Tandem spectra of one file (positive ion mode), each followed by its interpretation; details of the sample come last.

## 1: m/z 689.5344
355.2628:100 (C24H35O2+)
356.2654:23
283.2626:22 (C18H35O2+)
265.2516:19 (C18H33O+)
284.2664:17
266.2546:13
325.3095:10 (C21H41O2+)
326.3128:9
247.2417:8 (C18H31+)
263.2375:8 (C18H31O+)
373.2729:7 (C24H37O3+)
245.2251:6 (C18H29+)
248.2456:6
337.2534:5 (C24H33O+)
245.1533:5 (C16H21O2+)
163.1471:4
153.1258:4
285.2692:4
Assignment: The ion is C42H73O7+. Likely class: Steroids and steroid derivatives. Estimated probability 0.98. Elutes at 301 s.

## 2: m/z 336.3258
319.2996:100 (C22H39O+)
147.1158:70
149.1316:66
161.1318:54
301.2886:46 (C22H37+)
175.1472:36
163.1470:33
151.1469:31 (C11H19+)
189.1630:25
320.3021:23
336.3261:20 (precursor)
153.1258:19
151.1103:16
219.2095:15 (C16H27+)
177.1630:15
156.1375:14 (C9H18NO+)
165.1624:13
165.1273:13 (C11H17O+)
Assignment: The ion is C22H42NO+. Estimated probability 0.93. Elutes at 302 s.

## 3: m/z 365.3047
235.2044:100 (C16H27O+)
333.2800:54
151.1105:35
149.1320:27
236.2078:22
161.1328:19
147.1159:19
163.1472:18
165.1261:14 (C11H17O+)
233.1907:11 (C16H25O+)
305.2853:11
193.1595:10
349.2716:9 (C22H37O3+)
347.2577:8
149.0218:8
175.1490:8
263.1971:8
249.2196:7
Assignment: The ion is C23H41O3+. Estimated probability 0.90. Elutes at 312 s.
Candidates for C23H40O3 [M+H]+, with the chance of each: CCCCCc1oc(CCCCCCCCCCC(=O)OC)c(C)c1C: 7%; [(4S)-4-[2-(3-oxocyclopentyl)ethenyl]nonan-4-yl] heptanoate, CCCCCCC(=O)OC(C=CC1CCC(=O)C1)(CCC)CCCCC: 5%; Plakorsin A, CCCCCCCCCCCCCCCCc1ccc(CC(=O)OC)o1: 5%; none of these: 83%

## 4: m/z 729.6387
333.2780:100
235.2038:34
319.3002:33 (C22H39O+)
245.1751:29 (C13H25O4+)
334.2816:28
251.1991:23 (C16H27O2+)
175.1477:19
149.1306:17
193.1581:15 (C13H21O+)
229.1785:14 (C13H25O3+)
163.1462:13
351.2881:12 (C22H39O3+)
315.2698:11
211.1677:10
233.1891:9 (C16H25O+)
151.1472:9 (C11H19+)
320.3009:8
569.4955:7
Assignment: The ion is C47H85O5+. Estimated probability 0.91. Elutes at 332 s.

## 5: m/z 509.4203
251.1999:100 (C16H27O2+)
473.3980:61 (C31H53O3+)
149.1321:61
233.1896:47 (C16H25O+)
205.1942:47 (C15H25+)
163.1473:31
215.1790:29 (C16H23+)
474.4032:27
223.2057:26 (C15H27O+)
282.2791:25
455.3882:25 (C31H51O2+)
195.1740:25 (C13H23O+)
445.4055:24
177.1626:24
333.2778:24
147.1154:23
145.1006:23
173.1319:22 (C13H17+)
Assignment: C31H57O5+; most likely C31H56O5 as [M+H]+. No structure assigned. Estimated probability 0.75. Elutes at 349 s.

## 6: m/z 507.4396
263.2366:100 (C18H31O+)
245.2256:73 (C18H29+)
505.3853:40
161.1309:38
163.1470:36
147.1159:31
282.2763:29
149.1312:29
175.1460:25
246.2286:18
264.2371:17
373.2709:15
151.1480:15 (C11H19+)
189.1656:14
333.2778:14
181.1584:11 (C12H21O+)
177.1629:11
155.1429:10 (C10H19O+)
Assignment: Lipid FA 22:2 ester of 3-hydroxydecanoic acid (C32H58O4, [M+H]+), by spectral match. Elutes at 381 s.

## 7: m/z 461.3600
235.2054:100 (C16H27O+)
333.2791:97
299.0594:43
225.0416:36
223.0603:26
149.1311:21
461.3596:19
163.1468:17
165.1260:16
147.1153:15
175.1477:15
151.1103:14
458.3595:13
161.1304:13
305.2863:13
181.1556:12 (C10H22NaO+)
300.0634:12
145.1005:11
Assignment: [M+Na]+ of C27H50O4: 3-hydroxy octanoic acid-C19:1, CCCCCCCCC=CCCCCCCCCC(=O)OC(CCCCC)CC(=O)O, or an isomer much like it. Likely class: Fatty Acyls. Another ion of the same compound would help confirm this. Estimated probability 0.93. Elutes at 383 s.

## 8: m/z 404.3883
404.3898:100 (precursor)
322.3088:6 (C21H40NO+)
280.2617:6 (C18H34NO+)
294.2777:5 (C19H36NO+)
154.1218:5 (C9H16NO+)
308.2972:5
210.1844:4 (C13H24NO+)
156.1378:4 (C9H18NO+)
333.2816:4
266.2459:4
252.2305:4 (C16H30NO+)
296.2904:4
292.2658:3
184.1683:3 (C11H22NO+)
282.2812:3
224.2002:3 (C14H26NO+)
238.2143:3
306.2799:3 (C20H36NO+)
Assignment: The ion is C27H50NO+. Estimated probability 0.93. Elutes at 394 s.
Candidates for C27H49NO [M+H]+, with the chance of each: N-nonyloctadeca-9,12,15-trienamide, CCC=CCC=CCC=CCCCCCCCC(=O)NCCCCCCCCC: 19%; none of these: 81%

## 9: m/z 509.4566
265.2521:100 (C18H33O+)
247.2425:66 (C18H31+)
149.1320:46
163.1463:25
266.2555:19
177.1616:17
165.1627:15 (C12H21+)
248.2444:15
181.1588:13 (C12H21O+)
153.1267:9
151.1475:8 (C11H19+)
191.1796:6 (C14H23+)
150.1366:6
167.1423:6 (C11H19O+)
283.2607:6
333.2836:5
205.1920:4
179.1783:4 (C13H23+)
Assignment: The ion is C32H61O4+. Estimated probability 1.00. Elutes at 396 s.

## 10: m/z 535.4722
149.1311:100
251.2002:99 (C16H27O2+)
263.2364:95 (C18H31O+)
245.2264:75 (C18H29+)
163.1469:55
147.1160:54
219.2103:53 (C16H27+)
161.1312:45
237.2216:38 (C16H29O+)
175.1465:36
205.1935:33
167.1410:30
532.3925:25
233.1889:23 (C16H25O+)
255.2319:23 (C16H31O2+)
153.1266:22
151.1091:22
151.1465:19
Assignment: [M+H]+ of *OC(CCCCCCCCC)CC(=O)O with * = one 22:2 acyl chain, C34H62O4; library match, given at the level the spectrum supports. Elutes at 398 s.

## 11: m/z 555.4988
237.2208:100 (C16H29O+)
265.2509:66 (C18H33O+)
219.2110:63 (C16H27+)
324.3256:51
149.1316:50
163.1479:48
420.3835:43
255.2313:34 (C16H31O2+)
247.2418:21 (C18H31+)
153.1262:18
238.2217:18
552.4337:17
553.4446:16
167.1400:16
402.3746:15
177.1634:14
181.1588:14 (C12H21O+)
325.3284:12
Assignment: C34H67O5+; most likely C34H66O5 as [M+H]+. No structure assigned. Estimated probability 0.94. Elutes at 414 s.

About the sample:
Acquired on: maXis
Preparation in this study: Chemically synthesized acyl ester mixtures; LC-MS/MS on Bruker maXis HD Q-ToF, Kinetex polar C18 column, water/acetonitrile with 0.1% formic acid gradient, positive mode.
Run type: standard
Material: synthetic acyl ester mixture with fatty acid C22:2
Method: LC-MS/MS, maXis Q-ToF, positive mode
Dataset: Synthetic mixtures of acyl esters
MassIVE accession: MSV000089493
